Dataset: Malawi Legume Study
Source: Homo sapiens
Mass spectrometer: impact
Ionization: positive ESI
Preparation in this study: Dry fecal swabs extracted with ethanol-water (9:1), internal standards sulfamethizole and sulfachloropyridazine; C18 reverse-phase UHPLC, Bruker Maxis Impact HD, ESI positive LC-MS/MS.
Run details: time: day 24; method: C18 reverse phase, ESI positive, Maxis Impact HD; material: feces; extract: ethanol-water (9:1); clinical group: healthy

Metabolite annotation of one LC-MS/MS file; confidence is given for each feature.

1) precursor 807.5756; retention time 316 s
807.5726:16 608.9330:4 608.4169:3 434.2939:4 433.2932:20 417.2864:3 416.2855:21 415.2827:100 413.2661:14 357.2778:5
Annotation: Composition C48H80NaO8+; not identified further. Likely class: Steroids and steroid derivatives.

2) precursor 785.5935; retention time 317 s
785.5862:8[C48H81O8+ (precursor)] 783.7921:4 376.2978:7 375.2969:13 358.2856:25 357.2792:100[C24H37O2+] 357.2224:5[C26H29O+] 340.2690:5 339.2702:5[C24H35O+] 215.1796:4[C16H23+]
Annotation: Composition C48H81O8+; not identified further.

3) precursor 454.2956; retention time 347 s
454.2894:8[C21H45NO7P+ (precursor)] 314.2755:22 314.2361:9 313.2725:100[C19H37O3+] 311.2600:12[C19H35O3+] 285.2449:11 264.0336:7 245.0491:7 205.1255:7 140.0693:11
Annotation: Lipid: LPE 16:0 (C21H44NO7P, [M+H]+). Branching and the place of the chain on the backbone are not determined.

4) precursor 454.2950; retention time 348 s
454.2913:23[C21H45NO7P+ (precursor)] 437.4123:10 373.1746:11 314.2780:39 313.2708:100 297.1030:10 282.2805:11[C18H36NO+] 156.0331:11 85.0999:10 81.0684:10
Annotation: Fragments are those of a lysophosphatidylethanolamine. Mass fits LPE 16:0, C21H44NO7P, as [M+H]+.

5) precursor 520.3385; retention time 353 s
520.3376:100[C26H51NO7P+ (precursor)] 492.2334:14 492.2011:12 367.9866:8 350.3068:9[C22H40NO2+] 245.0985:11 184.0744:77 125.0005:9[C2H6O4P+] 104.1065:42[C5H14NO+] 83.0857:9[C6H11+]
Annotation: Level 3: LPC 18:2 | C26H50NO7P | [M+H]+. The chain is known only by its carbons and double bonds.

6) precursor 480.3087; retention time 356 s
478.2946:7 425.3369:7 392.0868:9 340.2912:16 339.2879:100[C21H39O3+] 310.3277:10 263.0750:7 240.9850:8 147.1126:7 146.9786:7
Annotation: Composition C23H47NO7P+; not identified further. Likely class: Glycerophospholipids.

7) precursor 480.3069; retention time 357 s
480.3048:13[C23H47NO7P+ (precursor)] 477.2834:9 341.3017:12 340.2955:27 339.2876:100[C21H39O3+] 339.2566:15 337.1064:22 310.3097:11[C20H40NO+] 306.2825:9 265.2548:11[C18H33O+]
Annotation: Fragments are those of a lysophosphatidylethanolamine. Mass fits LPE 18:1, C23H46NO7P, as [M+H]+.

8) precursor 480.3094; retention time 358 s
477.2891:8 341.2895:8 340.2943:23 339.2893:100[C21H39O3+] 337.1030:7 310.3060:7 309.2971:8 170.1664:6 149.0951:11[C10H13O+] 98.9814:6
Annotation: Composition C23H47NO7P+; not identified further.

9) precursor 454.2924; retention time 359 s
454.2933:33[C21H45NO7P+ (precursor)] 452.4402:4 437.2770:4 436.2856:17[C21H43NO6P+ loss of H2O] 394.2449:5 393.2371:6[C19H38O6P+ loss of C2H7NO] 314.2794:21 313.2737:100[C19H37O3+] 312.9780:4 282.2728:5
Annotation: Level 3: LPE 16:0 | C21H44NO7P | [M+H]+.

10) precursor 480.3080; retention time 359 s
461.4987:9 451.6757:9 421.2352:9[C20H38O7P+ loss of C3H9N] 382.0148:9 366.1888:11 340.2935:37 339.2900:100[C21H39O3+] 337.1096:13 317.2509:16 187.0413:10
Annotation: [M+H]+ of LPE 18:1, C23H46NO7P (rule-based lipid annotation).

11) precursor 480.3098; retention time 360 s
480.3159:16 477.2769:8 462.3012:9[C23H45NO6P+ loss of H2O] 434.2328:6 382.0195:6 340.2945:19 339.2888:100[C21H39O3+] 225.9117:5 121.1014:6[C9H13+] 81.0704:7[C6H9+]
Annotation: Level 3: LPE 18:1 | C23H46NO7P | [M+H]+.

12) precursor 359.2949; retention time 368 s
359.2942:100[C24H39O2+ (precursor)] 341.2857:14[C24H37O+ loss of H2O] 263.2009:11[C17H27O2+ loss of C7H12] 249.1843:9[C16H25O2+] 209.1541:9[C13H21O2+] 195.1394:15[C12H19O2+] 149.1327:14[C11H17+] 135.1174:11[C10H15+] 121.0995:10 95.0854:12[C7H11+]
Annotation: Composition C24H39O2+; not identified further. Likely class: Steroids and steroid derivatives.

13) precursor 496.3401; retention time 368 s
496.3400:84[C24H51NO7P+ (precursor)] 478.3330:12[C24H49NO6P+ loss of H2O] 452.2773:10[C21H43NO7P+ loss of C3H8] 400.2902:10 313.2751:11[C19H37O3+] 185.0782:20 184.0742:100[C5H15NO4P+] 124.9986:20 104.1071:53[C5H14NO+] 98.9824:11
Annotation: Fragments are those of a lysophosphatidylcholine. Mass fits LPC 16:0, C24H50NO7P, as [M+H]+. The spectrum gives chain length, not branching or attachment site.

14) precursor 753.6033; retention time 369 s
360.2983:29 359.2949:100[C24H39O2+] 341.2860:10[C24H37O+] 323.2737:5[C24H35+] 249.1842:6[C16H25O2+] 195.1390:8[C12H19O2+] 177.1626:4[C13H21+] 163.1482:7[C12H19+] 149.1339:9 135.1161:6[C10H15+]
Annotation: Composition C48H81O6+; not identified further.

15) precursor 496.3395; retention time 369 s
496.3390:100[C24H51NO7P+ (precursor)] 493.2974:6 478.3310:11[C24H49NO6P+ loss of H2O] 451.2758:15 313.2821:9 310.1726:14 194.9984:7 184.0739:84[C5H15NO4P+] 124.9995:6[C2H6O4P+] 104.1050:25
Annotation: Composition C24H51NO7P+; not identified further. Likely class: Glycerophospholipids.

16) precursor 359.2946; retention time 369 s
359.2949:100[C24H39O2+ (precursor)] 341.2867:15[C24H37O+ loss of H2O] 323.2750:11[C24H35+ loss of 2 H2O] 209.1519:7 195.1386:18[C12H19O2+] 177.1615:7 163.1469:10[C12H19+] 149.1303:10 135.1169:20[C10H15+] 109.0998:9
Annotation: Composition C24H39O2+; not identified further.

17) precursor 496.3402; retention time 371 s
496.3396:100[C24H51NO7P+ (precursor)] 478.3219:6 353.2903:4 313.2770:11 299.2563:5[C18H35O3+] 258.1100:5[C8H21NO6P+] 185.0792:5 184.0722:50[C5H15NO4P+] 124.9996:5[C2H6O4P+] 104.1067:23[C5H14NO+]
Annotation: Lipid: LPC 16:0 (C24H50NO7P, [M+H]+).

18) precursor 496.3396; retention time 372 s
496.3394:100[C24H51NO7P+ (precursor)] 494.2554:5 479.3311:7 478.3295:5[C24H49NO6P+ loss of H2O] 258.1117:5 195.0054:5[C5H8O6P+] 184.0737:86[C5H15NO4P+] 125.0004:8[C2H6O4P+] 104.1059:17[C5H14NO+] 86.0959:9[C5H12N+]
Annotation: Level 3: LPC 16:0 | C24H50NO7P | [M+H]+.

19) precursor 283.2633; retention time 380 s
265.2527:100[C18H33O+ loss of H2O] 247.2428:99[C18H31+ loss of 2 H2O] 163.1469:42 153.1266:40[C10H17O+] 149.1324:44[C11H17+] 139.1110:38[C9H15O+] 135.1171:39[C10H15+] 97.1002:48[C7H13+] 85.1007:48[C6H13+] 83.0846:45[C6H11+]
Annotation: Composition C18H35O2+; not identified further.

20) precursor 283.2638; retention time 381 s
265.2536:100[C18H33O+ loss of H2O] 247.2421:72[C18H31+ loss of 2 H2O] 167.1456:26 163.1481:22 135.1179:24[C10H15+] 125.0960:30[C8H13O+] 97.1014:24[C7H13+] 85.1010:39[C6H13+] 83.0850:43[C6H11+] 81.0696:26[C6H9+]
Annotation: Composition C18H35O2+; not identified further. May be an in-source fragment.

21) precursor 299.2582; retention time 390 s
299.2575:100[C18H35O3+ (precursor)] 281.2473:18[C18H33O2+ loss of H2O] 263.2368:17[C18H31O+ loss of 2 H2O] 253.2539:23[C17H33O+ loss of CH2O2] 245.2268:12[C18H29+ loss of 3 H2O] 141.1266:36[C9H17O+] 111.1164:11[C8H15+] 97.1005:13[C7H13+] 83.0848:12[C6H11+] 81.0694:11[C6H9+]
Annotation: Composition C18H35O3+; not identified further. Likely class: Fatty Acyls.

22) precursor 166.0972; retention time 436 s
166.0974:91[C8H12N3O+ (precursor)] 150.0668:6[C7H8N3O+ loss of CH4] 149.0679:7 148.0824:6 132.0690:4 125.0770:16 124.0874:100[C6H10N3+ loss of C2H2O] 107.0603:5[C6H7N2+ loss of C2H5NO] 83.0879:6
Annotation: Likely formula C8H11N3O ([M+H]+, ion C8H12N3O+). Likely class: Organonitrogen compounds.
Ranked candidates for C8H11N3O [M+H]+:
- N-(4,6-dimethylpyrimidin-2-yl)acetamide, CC(=O)Nc1nc(C)cc(C)n1 5%
- N-(2,5-dimethylpyrimidin-4-yl)acetamide, CC(=O)Nc1nc(C)ncc1C (in silico) 5%
- other 90%

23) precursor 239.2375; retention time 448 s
239.2409:10 221.2286:10 123.1159:21[C9H15+] 109.1021:13[C8H13+] 99.1158:19[C7H15+] 97.1040:9 95.0840:55 85.1005:100[C6H13+] 83.0854:40[C6H11+] 81.0690:34[C6H9+]
Annotation: Composition C16H31O+; not identified further. Likely class: Fatty Acyls.

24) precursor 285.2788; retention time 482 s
285.2792:100[C18H37O2+ (precursor)] 201.1779:4 103.0744:6[C5H11O2+] 101.0590:7[C5H9O2+] 97.0992:7 95.0855:5[C7H11+] 89.0587:17 85.1000:13[C6H13+] 83.0486:4[C5H7O+] 81.0694:5[C6H9+]
Annotation: Composition C18H37O2+; not identified further. Likely class: Fatty Acyls.

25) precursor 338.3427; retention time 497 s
338.3436:100[C22H44NO+ (precursor)] 322.3230:4 321.3140:15[C22H41O+ loss of NH3] 303.3016:3 170.1552:5[C10H20NO+] 135.1171:3[C10H15+] 114.0926:3[C6H12NO+] 111.0842:3 97.1015:3[C7H13+] 83.0863:3[C6H11+]
Annotation: Likely formula C22H43NO ([M+H]+, ion C22H44NO+).

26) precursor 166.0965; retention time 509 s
166.0982:100[C8H12N3O+ (precursor)] 148.0875:5[C8H10N3+ loss of H2O] 134.0571:3 125.0873:6 125.0729:5 124.0870:77[C6H10N3+ loss of C2H2O] 123.0920:4[C7H11N2+ loss of HNCO] 107.0603:10[C6H7N2+ loss of C2H5NO] 84.0804:3[C5H10N+ loss of C3H2N2O] 83.0621:2
Annotation: Likely formula C8H11N3O ([M+H]+, ion C8H12N3O+).

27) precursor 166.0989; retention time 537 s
166.0975:100[C8H12N3O+ (precursor)] 148.0870:22[C8H10N3+ loss of H2O] 126.0704:3 125.0906:11 125.0704:9[C6H9N2O+ loss of C2H3N] 124.0874:87[C6H10N3+ loss of C2H2O] 123.0918:3
Annotation: Likely formula C8H11N3O ([M+H]+, ion C8H12N3O+). Likely class: Organonitrogen compounds.
Ranked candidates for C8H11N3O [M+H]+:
- N-(4,6-dimethylpyrimidin-2-yl)acetamide, CC(=O)Nc1nc(C)cc(C)n1 5%
- N-(2,5-dimethylpyrimidin-4-yl)acetamide, CC(=O)Nc1nc(C)ncc1C (in silico) 5%
- other 90%

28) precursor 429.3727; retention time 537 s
429.3742:100[C29H49O2+ (precursor)] 427.3023:25 226.9542:12 205.1241:4 191.1067:5[C12H15O2+] 177.0907:4[C11H13O2+] 175.1153:5 165.0916:55[C10H13O2+] 135.0803:4[C9H11O+] 90.9767:5
Annotation: Composition C29H49O2+; not identified further.

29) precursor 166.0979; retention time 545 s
166.0970:100[C8H12N3O+ (precursor)] 151.0180:3 148.0867:6[C8H10N3+ loss of H2O] 125.0825:8 124.0870:78[C6H10N3+ loss of C2H2O] 84.0452:3
Annotation: Likely formula C8H11N3O ([M+H]+, ion C8H12N3O+).
Ranked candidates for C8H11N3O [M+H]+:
- N-(2,4-diaminophenyl)acetamide, CC(=O)Nc1ccc(N)cc1N 6%
- CC(=O)Nc1ccc(C)c(N)n1 (in silico) 5%
- CC(=O)Nc1nc(N)ccc1C (in silico) 4%
- CC(=O)Nc1cc(C)cc(N)n1 (in silico) 4%
- other 81%

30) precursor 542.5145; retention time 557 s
542.5127:100[C33H68NO4+ (precursor)] 525.5098:36 524.5035:73[C33H66NO3+ loss of H2O] 506.5038:7 312.2538:12 272.2574:10[C16H34NO2+] 271.2800:11 270.2807:31[C17H36NO+] 253.2714:7 252.2680:28[C17H34N+]
Annotation: Likely formula C33H67NO4 ([M+H]+, ion C33H68NO4+). Likely class: Sphingolipids.

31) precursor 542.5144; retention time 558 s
542.5151:100[C33H68NO4+ (precursor)] 525.5057:28 524.5038:90[C33H66NO3+ loss of H2O] 507.4900:5 506.4890:6 312.2511:5 271.2856:7 270.2796:26[C17H36NO+] 252.2677:21[C17H34N+] 240.2717:5
Annotation: Likely formula C33H67NO4 ([M+H]+, ion C33H68NO4+). Likely class: Sphingolipids.

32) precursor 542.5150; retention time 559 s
542.5148:100[C33H68NO4+ (precursor)] 525.5072:32 524.5049:86[C33H66NO3+ loss of H2O] 506.4897:11[C33H64NO2+ loss of 2 H2O] 313.2539:8 312.2495:12 298.2456:9 270.2800:45[C17H36NO+] 253.2781:7 252.2684:25[C17H34N+]
Annotation: Likely formula C33H67NO4 ([M+H]+, ion C33H68NO4+). Likely class: Sphingolipids.

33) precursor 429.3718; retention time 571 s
429.3729:100[C29H49O2+ (precursor)] 427.4129:6 427.3069:40 427.1983:8 226.9539:6 177.0976:6 165.0910:52[C10H13O2+] 164.0838:10 163.1113:13[C11H15O+] 109.1037:5
Annotation: Composition C29H49O2+; not identified further.

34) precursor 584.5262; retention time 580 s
584.5209:30[C35H70NO5+ (precursor)] 582.8735:28 582.3680:32 566.5139:19[C35H68NO4+ loss of H2O] 525.5099:26 524.5054:100[C33H66NO3+ loss of C2H4O2] 326.2797:16 272.2556:13 270.2815:26[C17H36NO+] 252.2684:14[C17H34N+]
Annotation: Composition C35H70NO5+; not identified further.

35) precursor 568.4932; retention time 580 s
345.2778:12 344.2800:44[C19H38NO4+] 327.2743:21 326.2694:100[C19H36NO3+] 326.2206:10 251.2367:14[C17H31O+] 233.2273:14[C17H29+] 158.9628:8 101.0709:9 76.0378:23
Annotation: Composition C34H66NO5+; not identified further.

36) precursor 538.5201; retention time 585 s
536.2856:9 535.4173:13 522.5359:9 521.5099:30 520.5053:87[C34H66NO2+ loss of H2O] 282.2785:38[C18H36NO+] 265.2725:26 264.2668:100[C18H34N+] 252.2688:16[C17H34N+] 236.2395:9
Annotation: ceramide; Cer 18:1;O2/16:0; C34H67NO3; [M+H]+.

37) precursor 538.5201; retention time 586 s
522.5214:11 521.5115:34 520.5092:85[C34H66NO2+ loss of H2O] 503.4951:12 502.4941:9 282.2794:30[C18H36NO+] 265.2673:11 264.2686:100[C18H34N+] 263.9536:7 252.2638:8
Annotation: [M+H]+ of Cer 18:1;O2/16:0, C34H67NO3 (rule-based lipid annotation).

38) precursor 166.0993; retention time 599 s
166.0976:100[C8H12N3O+ (precursor)] 148.0871:8[C8H10N3+ loss of H2O] 125.0913:6 125.0721:5[C6H9N2O+ loss of C2H3N] 124.0868:67[C6H10N3+ loss of C2H2O] 85.0388:3 84.0435:3[C4H6NO+ loss of C4H6N2]
Annotation: Likely formula C8H11N3O ([M+H]+, ion C8H12N3O+). Likely class: Organonitrogen compounds.
Ranked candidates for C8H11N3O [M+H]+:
- N-(4,6-dimethylpyrimidin-2-yl)acetamide, CC(=O)Nc1nc(C)cc(C)n1 5%
- N-(2,5-dimethylpyrimidin-4-yl)acetamide, CC(=O)Nc1nc(C)ncc1C (in silico) 5%
- other 90%
